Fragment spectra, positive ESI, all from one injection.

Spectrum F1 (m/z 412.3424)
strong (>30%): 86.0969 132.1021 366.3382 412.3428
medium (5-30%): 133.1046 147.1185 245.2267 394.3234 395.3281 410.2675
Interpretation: The ion is C24H46NO4+. It comes off at 6.7 min.
Peak formulas, by exact mass: 86.0969 C5H12N+; 132.1021 C6H14NO2+; 366.3382 C23H44NO2+; 412.3428 C24H46NO4+ precursor

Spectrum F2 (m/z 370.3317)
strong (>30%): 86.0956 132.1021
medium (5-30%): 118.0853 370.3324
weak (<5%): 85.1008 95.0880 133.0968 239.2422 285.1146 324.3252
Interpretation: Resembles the [M+H]+ spectrum of Leu-C10:0 (CCCCCCCCCC(=O)NC(CC(C)C)C(=O)O, m/z 286.2377); the precursor differs by +C6H12. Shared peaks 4, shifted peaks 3. Ion C22H44NO3+, neutral C22H43NO3. Suggests C6H12 more (longer chain). The link is tentative. It comes off at 7.5 min.
Peak formulas, by exact mass: 85.1008 C6H13+; 86.0956 C5H12N+; 132.1021 C6H14NO2+; 324.3252 C21H42NO+; 370.3324 C22H44NO3+ precursor

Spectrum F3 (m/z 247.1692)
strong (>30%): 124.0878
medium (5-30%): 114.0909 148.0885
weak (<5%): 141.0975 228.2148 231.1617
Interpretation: The ion is C16H23O2+. It comes off at 9.6 min.
Peak formulas, by exact mass: 148.0885 C10H12O+•

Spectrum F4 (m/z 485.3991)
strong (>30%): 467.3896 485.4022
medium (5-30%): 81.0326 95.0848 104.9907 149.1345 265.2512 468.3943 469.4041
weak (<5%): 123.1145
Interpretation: The ion is C32H53O3+. It comes off at 9.7 min.
Peak formulas, by exact mass: 81.0326 C5H5O+; 95.0848 C7H11+; 265.2512 C18H33O+; 467.3896 C32H51O2+; 485.4022 C32H53O3+ precursor

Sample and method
Organism: Homo sapiens
Acquired on: maXis impact HD
Extract: 90% ethanol-water
Method: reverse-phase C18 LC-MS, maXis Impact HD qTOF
Material: stool (fecal swab)
Study: American Gut Phase 1 - Metabolomics
Keywords: human, stool, fecal, metabolome
Accession: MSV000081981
